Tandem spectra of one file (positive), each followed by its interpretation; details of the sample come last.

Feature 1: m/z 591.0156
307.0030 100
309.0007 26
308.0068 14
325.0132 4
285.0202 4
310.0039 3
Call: The ion is C20H18Cl2N8NaO4S2+. It comes off at 3.6 min.

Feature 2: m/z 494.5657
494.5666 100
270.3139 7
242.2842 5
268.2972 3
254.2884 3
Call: The ion is C34H72N+. Class: Organonitrogen compounds. It comes off at 12.5 min.
Assigned peaks: 242.2842 C16H36N+ | 270.3139 C18H40N+ | 494.5666 precursor

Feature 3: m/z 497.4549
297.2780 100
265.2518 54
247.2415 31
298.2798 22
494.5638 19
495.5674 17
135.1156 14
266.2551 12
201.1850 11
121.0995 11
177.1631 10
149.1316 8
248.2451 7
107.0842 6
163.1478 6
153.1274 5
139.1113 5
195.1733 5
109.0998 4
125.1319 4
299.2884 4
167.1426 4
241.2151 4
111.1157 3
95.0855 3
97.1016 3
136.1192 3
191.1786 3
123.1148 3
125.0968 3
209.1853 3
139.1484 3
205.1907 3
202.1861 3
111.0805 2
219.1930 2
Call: The ion is C31H61O4+. It comes off at 13.0 min.
Assigned peaks: 139.1113 C9H15O+ | 149.1316 C11H17+ | 153.1274 C10H17O+ | 163.1478 C12H19+ | 177.1631 C13H21+ | 195.1733 C13H23O+ | 201.1850 C12H25O2+ | 247.2415 C18H31+ | 265.2518 C18H33O+ | 297.2780 C19H37O2+

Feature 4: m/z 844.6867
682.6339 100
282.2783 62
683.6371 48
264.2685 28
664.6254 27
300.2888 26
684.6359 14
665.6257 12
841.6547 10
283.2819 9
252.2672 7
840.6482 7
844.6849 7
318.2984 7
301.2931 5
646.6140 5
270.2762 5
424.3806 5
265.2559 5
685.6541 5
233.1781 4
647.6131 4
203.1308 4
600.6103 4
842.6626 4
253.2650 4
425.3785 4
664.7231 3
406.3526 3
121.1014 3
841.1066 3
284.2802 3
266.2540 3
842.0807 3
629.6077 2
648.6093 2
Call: The ion is C48H94NO10+. It comes off at 12.3 min.
Assigned peaks: 252.2672 C17H34N+ | 264.2685 C18H34N+ | 282.2783 C18H36NO+ | 300.2888 C18H38NO2+ | 318.2984 C18H40NO3+ | 424.3806 C26H50NO3+ | 646.6140 C42H80NO3+ (C6H14O7 lost) | 664.6254 C42H82NO4+ (C6H12O6 lost) | 665.6257 C46H81O2+ (C2H13NO8 lost) | 682.6339 C42H84NO5+ (C6H10O5 lost) | 844.6849 precursor

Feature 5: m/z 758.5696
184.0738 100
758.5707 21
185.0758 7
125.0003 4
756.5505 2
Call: Lipid PC 34:2 (C42H80NO8P, [M+H]+); chains and positions are not fixed. It comes off at 13.6 min.
Assigned peaks: 184.0738 C5H15NO4P+ | 758.5707 precursor

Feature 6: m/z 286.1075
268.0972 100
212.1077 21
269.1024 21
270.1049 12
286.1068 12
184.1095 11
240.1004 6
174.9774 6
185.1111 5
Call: The ion is C16H16NO4+. It comes off at 5.6 min.
Assigned peaks: 212.1077 C14H14NO+ (C2H2O3 lost) | 240.1004 C15H14NO2+ (CH2O2 lost) | 268.0972 C16H14NO3+ (H2O lost) | 286.1068 precursor

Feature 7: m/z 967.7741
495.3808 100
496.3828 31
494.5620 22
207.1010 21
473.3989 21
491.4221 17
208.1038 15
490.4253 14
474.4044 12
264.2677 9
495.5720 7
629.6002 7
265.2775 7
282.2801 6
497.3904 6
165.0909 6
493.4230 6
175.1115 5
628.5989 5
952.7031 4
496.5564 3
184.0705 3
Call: The ion is C62H104NaO6+. Class: Prenol lipids. It comes off at 10.2 min.
Assigned peaks: 165.0909 C10H13O2+ | 175.1115 C12H15O+ | 207.1010 C12H15O3+

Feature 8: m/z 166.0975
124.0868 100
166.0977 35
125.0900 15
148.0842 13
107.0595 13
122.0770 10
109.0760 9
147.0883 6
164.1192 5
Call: Ion C8H12N3O+, likely [M+H]+ of C8H11N3O; structure open. It comes off at 12.8 min.
Assigned peaks: 107.0595 C6H7N2+ (C2H5NO lost) | 109.0760 C6H9N2+ (C2H3NO lost) | 124.0868 C6H10N3+ (C2H2O lost) | 166.0977 precursor

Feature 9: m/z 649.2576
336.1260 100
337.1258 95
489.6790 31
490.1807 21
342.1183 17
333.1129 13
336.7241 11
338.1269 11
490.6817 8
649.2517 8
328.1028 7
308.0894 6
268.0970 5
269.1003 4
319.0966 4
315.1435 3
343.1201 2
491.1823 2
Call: The ion is C36H38N2NaO8+. It comes off at 5.6 min.
Assigned peaks: 268.0970 C16H14NO3+ | 308.0894 C16H15NNaO4+ | 328.1028 C14H18NO8+ | 333.1129 C21H17O4+ | 336.1260 C23H16N2O+• | 342.1183 C15H20NO8+ | 649.2517 precursor

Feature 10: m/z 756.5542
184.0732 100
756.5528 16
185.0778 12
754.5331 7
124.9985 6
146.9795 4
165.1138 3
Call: Ion C42H79NO8P+, likely [M+H]+ of C42H78NO8P; structure open. Class: Glycerophospholipids. It comes off at 11.4 min.
Assigned peaks: 184.0732 C5H15NO4P+ | 756.5528 precursor

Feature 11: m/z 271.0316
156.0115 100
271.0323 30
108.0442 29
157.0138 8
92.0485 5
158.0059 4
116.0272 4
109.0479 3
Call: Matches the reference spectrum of sulfamethizole. Formula C9H10N4O2S2, ion [M+H]+, structure Cc1nnc(NS(=O)(=O)c2ccc(N)cc2)s1. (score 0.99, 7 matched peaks). It comes off at 3.3 min.
Assigned peaks: 92.0485 C6H6N+ (C3H5N3O2S2 lost) | 108.0442 C6H6NO+ (C3H5N3OS2 lost) | 116.0272 C3H6N3S+ (C6H5NO2S lost) | 156.0115 C6H6NO2S+ (C3H5N3S lost) | 271.0323 precursor

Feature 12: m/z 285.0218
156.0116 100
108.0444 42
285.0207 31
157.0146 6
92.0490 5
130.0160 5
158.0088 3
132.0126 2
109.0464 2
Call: C10H9ClN4O2S, seen as [M+H]+; assigned to Sulfachloropyridazine, Nc1ccc(S(=O)(=O)Nc2ccc(Cl)nn2)cc1. Class: Benzene and substituted derivatives. It comes off at 3.7 min.
Structure candidates for C10H9ClN4O2S [M+H]+, most likely first: 91% Sulfachloropyridazine, Nc1ccc(S(=O)(=O)Nc2ccc(Cl)nn2)cc1 | 4% Sulfaclozine, Nc1ccc(S(=O)(=O)Nc2cncc(Cl)n2)cc1 | 5% something else
Assigned peaks: 92.0490 C6H6N+ (C4H4ClN3O2S lost) | 108.0444 C6H6NO+ (C4H4ClN3OS lost) | 130.0160 C4H5ClN3+ (C6H5NO2S lost) | 156.0116 C6H6NO2S+ (C4H4ClN3 lost) | 285.0207 precursor

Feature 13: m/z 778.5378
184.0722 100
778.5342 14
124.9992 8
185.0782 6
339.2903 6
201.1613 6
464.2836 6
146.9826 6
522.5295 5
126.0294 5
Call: Ion C44H77NO8P+, likely [M+H]+ of C44H76NO8P; structure open. Class: Glycerophospholipids. It comes off at 9.7 min.
Assigned peaks: 124.9992 C2H6O4P+ | 184.0722 C5H15NO4P+ | 339.2903 C21H39O3+ | 778.5342 precursor

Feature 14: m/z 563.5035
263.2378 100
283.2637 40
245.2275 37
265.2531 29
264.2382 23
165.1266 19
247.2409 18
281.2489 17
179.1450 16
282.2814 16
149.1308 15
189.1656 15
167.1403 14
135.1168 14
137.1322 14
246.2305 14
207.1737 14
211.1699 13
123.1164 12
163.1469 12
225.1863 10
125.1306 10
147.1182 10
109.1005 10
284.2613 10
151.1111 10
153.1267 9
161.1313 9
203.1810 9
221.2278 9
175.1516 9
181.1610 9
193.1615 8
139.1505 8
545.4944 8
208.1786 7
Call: The ion is C36H67O4+. Class: Fatty Acyls. It comes off at 12.3 min.
Assigned peaks: 109.1005 C8H13+ | 123.1164 C9H15+ | 135.1168 C10H15+ | 137.1322 C10H17+ | 151.1111 C10H15O+ | 153.1267 C10H17O+ | 161.1313 C12H17+ | 163.1469 C12H19+ | 165.1266 C11H17O+ | 207.1737 C14H23O+ | 211.1699 C13H23O2+ | 245.2275 C18H29+ | 247.2409 C18H31+ | 263.2378 C18H31O+ | 265.2531 C18H33O+ | 281.2489 C18H33O2+ | 283.2637 C18H35O2+ | 545.4944 C36H65O3+ (H2O lost)

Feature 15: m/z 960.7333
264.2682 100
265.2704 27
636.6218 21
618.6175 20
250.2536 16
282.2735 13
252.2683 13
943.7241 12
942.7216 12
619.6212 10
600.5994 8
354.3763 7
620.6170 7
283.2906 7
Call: [M+H]+ of C53H101NO13. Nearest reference: Hex2Cer 18:1;O2/23:0; the fit is partial. Belongs to dihexosylceramide. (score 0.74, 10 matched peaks). It comes off at 11.8 min.
Assigned peaks: 250.2536 C17H32N+ | 252.2683 C17H34N+ | 264.2682 C18H34N+ | 618.6175 C41H80NO2+

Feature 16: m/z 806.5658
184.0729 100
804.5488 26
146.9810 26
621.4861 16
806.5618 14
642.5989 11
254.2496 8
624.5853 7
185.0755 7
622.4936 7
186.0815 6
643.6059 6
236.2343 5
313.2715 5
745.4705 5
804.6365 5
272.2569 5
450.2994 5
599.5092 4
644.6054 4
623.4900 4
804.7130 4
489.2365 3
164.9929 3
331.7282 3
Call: Ion C46H81NO8P+, likely [M+H]+ of C46H80NO8P; structure open. Class: Glycerophospholipids. It comes off at 11.0 min.
Assigned peaks: 184.0729 C5H15NO4P+ | 272.2569 C16H34NO2+ | 313.2715 C19H37O3+ | 450.2994 C22H45NO6P+ | 806.5618 precursor

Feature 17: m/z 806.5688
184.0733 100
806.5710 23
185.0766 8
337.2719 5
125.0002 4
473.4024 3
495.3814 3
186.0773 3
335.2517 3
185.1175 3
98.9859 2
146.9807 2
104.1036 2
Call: Ion C46H81NO8P+, likely [M+H]+ of C46H80NO8P; structure open. Class: Glycerophospholipids. It comes off at 10.5 min.
Assigned peaks: 125.0002 C2H6O4P+ | 184.0733 C5H15NO4P+ | 337.2719 C21H37O3+ | 806.5710 precursor

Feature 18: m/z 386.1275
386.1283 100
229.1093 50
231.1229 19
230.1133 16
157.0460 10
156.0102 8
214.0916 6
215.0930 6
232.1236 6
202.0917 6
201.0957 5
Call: Ion C18H20N5O3S+, likely [M+H]+ of C18H19N5O3S; structure open. Class: Benzene and substituted derivatives. It comes off at 5.4 min.
Structure candidates for C18H19N5O3S [M+H]+, most likely first: 11% Nc1ccc(S(=O)(=O)Nc2nc3ccccc3nc2N2CCOCC2)cc1 | 89% something else
Assigned peaks: 215.0930 C11H11N4O+ (C7H9NO2S lost) | 231.1229 C12H15N4O+ (C6H5NO2S lost) | 386.1283 precursor

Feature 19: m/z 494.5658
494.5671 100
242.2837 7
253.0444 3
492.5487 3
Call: The ion is C34H72N+. Class: Organonitrogen compounds. It comes off at 12.0 min.
Assigned peaks: 242.2837 C16H36N+ | 494.5671 precursor

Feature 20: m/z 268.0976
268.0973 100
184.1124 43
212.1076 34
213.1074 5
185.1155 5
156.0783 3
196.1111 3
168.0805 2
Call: The ion is C16H14NO3+. It comes off at 5.6 min.
Structure candidates for C16H15NO4 [M+H-H2O]+, most likely first: 30% Coumarin 343, O=C(O)c1cc2cc3c4c(c2oc1=O)CCCN4CCC3 | 70% something else
Assigned peaks: 168.0805 C12H10N+ (C4H4O3 lost) | 184.1124 C13H14N+ (C3O3 lost) | 196.1111 C14H14N+ (C2O3 lost) | 212.1076 C14H14NO+ (C2O2 lost) | 268.0973 precursor

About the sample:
MS platform: maXis
Study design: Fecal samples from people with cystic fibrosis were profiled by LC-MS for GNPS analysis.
Run type: standard
Data set: CF Fecal study
Keywords: cystic fibrosis, fecal
Accession: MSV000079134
